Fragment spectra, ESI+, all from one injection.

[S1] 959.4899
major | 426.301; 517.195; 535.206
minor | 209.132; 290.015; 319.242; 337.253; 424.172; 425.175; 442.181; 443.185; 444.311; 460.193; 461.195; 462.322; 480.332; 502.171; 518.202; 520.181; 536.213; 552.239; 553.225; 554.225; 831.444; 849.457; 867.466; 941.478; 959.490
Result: Unknown. Retention 7.7 min.

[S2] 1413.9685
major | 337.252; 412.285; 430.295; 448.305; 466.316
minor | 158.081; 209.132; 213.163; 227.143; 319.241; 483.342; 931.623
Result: No confident match or formula. Retention 7.5 min.

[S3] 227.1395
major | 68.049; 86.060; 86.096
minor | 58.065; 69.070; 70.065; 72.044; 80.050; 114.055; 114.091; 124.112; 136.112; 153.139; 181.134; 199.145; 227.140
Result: [M+H]+, C11H18N2O3, CC(C)CC1NC(=O)C2CC(O)CN2C1=O, cyclo(L-Leu-L-4-Hyp) [level 2] Regioisomers cannot be ruled out by MS2. Compound class: Organic acids and derivatives / Carboxylic acids and derivatives. Retention 7.7 min.

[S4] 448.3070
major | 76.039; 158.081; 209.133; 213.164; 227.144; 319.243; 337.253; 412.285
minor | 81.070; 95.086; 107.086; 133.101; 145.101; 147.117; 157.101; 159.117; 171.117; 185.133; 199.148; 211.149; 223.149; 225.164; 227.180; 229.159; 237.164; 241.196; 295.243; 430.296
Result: Ion formula C26H42NO5+; adduct and structure open. Class: Steroids and steroid derivatives. Retention 7.5 min.

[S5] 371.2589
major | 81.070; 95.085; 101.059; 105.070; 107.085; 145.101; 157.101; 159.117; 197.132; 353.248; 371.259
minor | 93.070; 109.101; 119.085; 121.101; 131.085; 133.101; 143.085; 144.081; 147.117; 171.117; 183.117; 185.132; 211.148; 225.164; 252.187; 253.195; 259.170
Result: Fragment formulas: 353.248 C24H33O2+, 159.117 C12H15+. Ion formula C24H35O3+; adduct and structure open. Class: Steroids and steroid derivatives. Retention 7.6 min.

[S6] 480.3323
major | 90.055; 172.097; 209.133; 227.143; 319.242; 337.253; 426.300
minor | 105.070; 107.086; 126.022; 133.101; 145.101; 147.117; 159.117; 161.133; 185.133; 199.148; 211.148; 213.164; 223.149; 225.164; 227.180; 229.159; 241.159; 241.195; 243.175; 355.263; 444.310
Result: Putatively Ala-CA (C27H45NO6, [M+H]+): C12CC(O)C3(C)C(C(C)CCC(=O)NC(C)C(=O)O)CCC3C1C(O)CC1CC(O)CCC12C. Retention 7.7 min.

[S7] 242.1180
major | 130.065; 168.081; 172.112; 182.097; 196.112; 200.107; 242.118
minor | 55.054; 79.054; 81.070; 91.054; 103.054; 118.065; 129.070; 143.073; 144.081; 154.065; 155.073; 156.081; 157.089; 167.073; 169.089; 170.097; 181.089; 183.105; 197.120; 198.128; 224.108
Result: Ion formula C15H16NO2+; adduct and structure open. Retention 7.6 min.

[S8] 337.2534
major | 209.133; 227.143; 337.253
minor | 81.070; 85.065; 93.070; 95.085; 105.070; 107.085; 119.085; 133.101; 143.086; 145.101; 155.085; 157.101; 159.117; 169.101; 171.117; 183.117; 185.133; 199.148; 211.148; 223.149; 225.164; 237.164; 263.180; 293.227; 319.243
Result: Ion formula probably C24H33O+. May be an in-source fragment. Retention 7.5 min.

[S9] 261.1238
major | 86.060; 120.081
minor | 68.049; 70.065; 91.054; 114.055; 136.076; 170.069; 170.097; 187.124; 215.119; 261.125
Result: Formula C14H16N2O3, ion [M+H]+. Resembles cyclo(Phe-4-Hyp) (O=C1NC(Cc2ccccc2)C(=O)N2CC(O)CC12) but not peak for peak; possibly an isomer. Compound class: Carboxylic acids and derivatives. Retention 7.5 min.

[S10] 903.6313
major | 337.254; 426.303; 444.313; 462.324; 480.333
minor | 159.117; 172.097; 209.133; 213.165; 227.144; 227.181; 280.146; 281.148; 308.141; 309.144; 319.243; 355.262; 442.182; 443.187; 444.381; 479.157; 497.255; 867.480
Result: Not annotated. Retention 7.7 min.

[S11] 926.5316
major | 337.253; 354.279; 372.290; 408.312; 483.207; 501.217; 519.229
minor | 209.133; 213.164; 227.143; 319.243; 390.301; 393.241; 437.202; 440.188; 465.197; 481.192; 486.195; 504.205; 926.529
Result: Unassigned. Retention 7.5 min.

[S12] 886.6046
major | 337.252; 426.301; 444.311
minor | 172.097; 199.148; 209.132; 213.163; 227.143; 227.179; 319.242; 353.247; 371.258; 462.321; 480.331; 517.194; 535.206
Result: No confident match or formula. Retention 7.7 min.

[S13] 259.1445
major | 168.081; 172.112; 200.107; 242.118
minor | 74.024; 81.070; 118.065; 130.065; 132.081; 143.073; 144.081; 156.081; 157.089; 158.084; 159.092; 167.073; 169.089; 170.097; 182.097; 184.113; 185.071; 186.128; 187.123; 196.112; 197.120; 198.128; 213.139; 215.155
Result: Ion formula C15H19N2O2+; adduct and structure open. Retention 7.6 min.

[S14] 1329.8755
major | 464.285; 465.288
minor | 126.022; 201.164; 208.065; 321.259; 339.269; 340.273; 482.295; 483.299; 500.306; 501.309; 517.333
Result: Unknown. Retention 7.7 min.

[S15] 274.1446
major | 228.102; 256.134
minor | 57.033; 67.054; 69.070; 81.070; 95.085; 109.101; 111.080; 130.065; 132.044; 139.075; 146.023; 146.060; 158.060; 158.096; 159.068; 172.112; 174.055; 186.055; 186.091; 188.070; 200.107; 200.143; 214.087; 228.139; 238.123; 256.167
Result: Assigned ions: 256.134 C16H18NO2+, 228.139 C15H18NO+, 228.102 C14H14NO2+. Ion C16H20NO3+, likely [M+H]+ of C16H19NO3; structure open. Retention 7.7 min.

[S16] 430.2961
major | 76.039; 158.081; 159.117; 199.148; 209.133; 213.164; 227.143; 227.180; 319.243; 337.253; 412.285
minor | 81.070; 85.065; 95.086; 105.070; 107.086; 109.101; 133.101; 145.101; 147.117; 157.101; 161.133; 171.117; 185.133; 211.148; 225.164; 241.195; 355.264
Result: Losses: H2O (water) to 412.285. [M+H-2H2O]+ of glycocholic acid (C26H43NO6); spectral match. CC(CCC(=O)NCC(=O)O)C1CCC2C3C(O)CC4CC(O)CCC4(C)C3CC(O)C12C. Class: Lipids and lipid-like molecules > Steroids and steroid derivatives. Retention 7.8 min.

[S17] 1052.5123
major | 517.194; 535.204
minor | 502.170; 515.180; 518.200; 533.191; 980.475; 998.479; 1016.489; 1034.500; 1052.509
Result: Unassigned. Retention 7.8 min.

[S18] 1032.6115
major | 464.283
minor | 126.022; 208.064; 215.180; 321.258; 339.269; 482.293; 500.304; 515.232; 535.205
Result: No annotation. Retention 7.8 min.

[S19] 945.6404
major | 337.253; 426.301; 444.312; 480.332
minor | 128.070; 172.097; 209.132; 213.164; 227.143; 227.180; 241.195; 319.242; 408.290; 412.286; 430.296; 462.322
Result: No confident match or formula. Retention 7.5 min.

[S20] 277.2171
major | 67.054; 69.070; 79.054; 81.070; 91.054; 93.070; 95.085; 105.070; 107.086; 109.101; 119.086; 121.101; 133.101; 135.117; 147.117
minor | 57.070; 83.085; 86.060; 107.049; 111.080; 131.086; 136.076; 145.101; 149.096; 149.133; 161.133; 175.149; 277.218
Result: Fragment formulas: 95.085 C7H11+, 93.070 C7H9+, 81.070 C6H9+, 67.054 C5H7+. Ion formula C18H29O2+; adduct and structure open. Class: Fatty Acyls. Retention 7.8 min.

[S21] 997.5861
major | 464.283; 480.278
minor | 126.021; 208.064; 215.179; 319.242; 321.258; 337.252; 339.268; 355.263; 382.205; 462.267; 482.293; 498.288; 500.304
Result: No confident match or formula. Retention 7.8 min.

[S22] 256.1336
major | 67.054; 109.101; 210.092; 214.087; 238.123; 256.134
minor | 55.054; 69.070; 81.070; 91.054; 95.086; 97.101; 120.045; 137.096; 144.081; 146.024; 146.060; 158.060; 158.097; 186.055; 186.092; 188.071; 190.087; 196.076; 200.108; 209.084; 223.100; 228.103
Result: Assigned ions: 238.123 C16H16NO+, 214.087 C13H12NO2+, 210.092 C14H12NO+, 186.092 C12H12NO+, 109.101 C8H13+, 67.054 C5H7+. Ion formula C16H18NO2+; adduct and structure open. Retention 7.6 min.

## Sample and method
Organism: Burkholderia
Instrument: Orbitrap ID-X
Preparation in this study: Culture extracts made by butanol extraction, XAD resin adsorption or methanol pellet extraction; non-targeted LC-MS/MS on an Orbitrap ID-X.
Sample metadata: medium: 2S4G; method: Orbitrap ID-X LC-MS/MS; extract: butanol
Project: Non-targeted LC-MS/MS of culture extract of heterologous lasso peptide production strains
